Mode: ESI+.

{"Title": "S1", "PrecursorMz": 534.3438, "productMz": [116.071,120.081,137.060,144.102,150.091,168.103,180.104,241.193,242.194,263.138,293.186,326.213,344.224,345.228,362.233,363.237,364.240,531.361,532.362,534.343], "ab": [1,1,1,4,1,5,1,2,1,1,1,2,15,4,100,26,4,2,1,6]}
Unassigned. RT = 294 s

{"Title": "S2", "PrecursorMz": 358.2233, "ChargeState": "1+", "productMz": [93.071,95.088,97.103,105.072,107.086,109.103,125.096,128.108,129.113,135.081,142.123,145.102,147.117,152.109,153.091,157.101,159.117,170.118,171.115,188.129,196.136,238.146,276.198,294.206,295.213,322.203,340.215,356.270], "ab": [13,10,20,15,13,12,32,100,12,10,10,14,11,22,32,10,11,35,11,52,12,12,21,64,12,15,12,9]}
Formula C18H31NO6 ([M+H]+), rings plus double bonds: 4. No structure assigned. RT = 287 s.
Fragment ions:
  93.071 C7H9+
  107.086 C8H11+
  109.103 C8H13+
  125.096 C8H13O+
  128.108 C7H14NO+
  135.081 C9H11O+
  142.123 C8H16NO+
  145.102 C11H13+
  147.117 C11H15+
  152.109 C9H14NO+
  153.091 C9H13O2+
  170.118 C9H16NO2+
  188.129 C9H18NO3+
  238.146 C13H20NO3+
  276.198 C17H26NO2+ loss of CH6O4
  294.206 C17H28NO3+ loss of CH2O2 + H2O
  322.203 C18H28NO4+ loss of 2 H2O
  340.215 C18H30NO5+ loss of H2O

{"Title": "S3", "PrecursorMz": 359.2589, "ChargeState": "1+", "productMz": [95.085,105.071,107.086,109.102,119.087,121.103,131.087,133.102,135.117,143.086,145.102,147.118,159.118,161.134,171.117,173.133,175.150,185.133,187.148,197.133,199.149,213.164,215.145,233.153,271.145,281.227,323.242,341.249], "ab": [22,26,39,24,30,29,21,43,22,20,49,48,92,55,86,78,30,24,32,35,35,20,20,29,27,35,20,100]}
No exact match. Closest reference: 3a,4b,7a-trihydroxy-5b-cholanoic acid, CC(CCC(=O)O)C1CCC2C3C(O)CC4C(O)C(O)CCC4(C)C3CCC12C ([M+H-2H2O]+ 373.2737), shifted by -14.0157 (-CH2). 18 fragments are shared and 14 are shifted. That gives C23H35O3+. The scaffold is a hypothesis. RT = 276 s.
Fragment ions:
  95.085 C7H11+
  105.071 C8H9+
  107.086 C8H11+
  109.102 C8H13+
  119.087 C9H11+
  121.103 C9H13+
  133.102 C10H13+
  135.117 C10H15+
  143.086 C11H11+
  145.102 C11H13+
  147.118 C11H15+
  159.118 C12H15+
  161.134 C12H17+
  171.117 C13H15+
  173.133 C13H17+
  185.133 C14H17+
  197.133 C15H17+
  199.149 C15H19+
  213.164 C16H21+
  215.145 C15H19O+
  341.249 C23H33O2+ loss of H2O

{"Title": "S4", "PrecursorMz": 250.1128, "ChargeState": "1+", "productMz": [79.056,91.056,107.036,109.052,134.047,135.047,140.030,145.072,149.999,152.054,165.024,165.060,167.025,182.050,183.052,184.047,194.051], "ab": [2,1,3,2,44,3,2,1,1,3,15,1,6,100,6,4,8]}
C11H16N5S+; most likely C11H15N5S as [M+H]+. No structure assigned. Class: Imidazopyrimidines. Confidence 0.98. RT = 277 s.
Fragment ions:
  134.047 C5H4N5+
  165.024 C6H5N4S+ loss of C5H11N
  182.050 C6H8N5S+ loss of C5H8
  194.051 C7H8N5S+ loss of C4H8
Possible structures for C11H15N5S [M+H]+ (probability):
  N-(3-methylbut-2-enyl)-2-methylsulfanyl-7H-purin-6-amine, CSc1nc(NCC=C(C)C)c2[nH]cnc2n1: 34%
  not listed: 66%

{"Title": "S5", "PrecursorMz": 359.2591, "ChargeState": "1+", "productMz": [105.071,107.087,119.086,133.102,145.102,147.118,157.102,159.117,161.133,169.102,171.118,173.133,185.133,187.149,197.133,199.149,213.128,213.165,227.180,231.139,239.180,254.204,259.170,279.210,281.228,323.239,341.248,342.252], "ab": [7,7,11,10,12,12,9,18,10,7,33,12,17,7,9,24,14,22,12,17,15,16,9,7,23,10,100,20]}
Ion formula C23H35O3+; adduct and structure open. Class: Steroids and steroid derivatives. Confidence 1.00. RT = 298 s.
Fragment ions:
  105.071 C8H9+
  107.087 C8H11+
  119.086 C9H11+
  133.102 C10H13+
  145.102 C11H13+
  147.118 C11H15+
  157.102 C12H13+
  159.117 C12H15+
  161.133 C12H17+
  169.102 C13H13+
  171.118 C13H15+
  173.133 C13H17+
  185.133 C14H17+
  187.149 C14H19+
  197.133 C15H17+
  199.149 C15H19+
  213.128 C15H17O+
  213.165 C16H21+
  227.180 C17H23+
  231.139 C15H19O2+
  239.180 C18H23+
  254.204 C19H26+•
  259.170 C17H23O2+
  281.228 C21H29+ loss of C2H6O3
  323.239 C23H31O+ loss of 2 H2O
  341.248 C23H33O2+ loss of H2O

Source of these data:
Source: Mus musculus
Acquired on: maXis
Preparation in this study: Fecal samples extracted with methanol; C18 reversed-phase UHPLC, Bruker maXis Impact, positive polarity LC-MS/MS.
Sample metadata: method: C18 RP-UHPLC, positive mode, maXis Impact; extract: methanol; material: feces
Dataset: SEED Mouse Fecal
MassIVE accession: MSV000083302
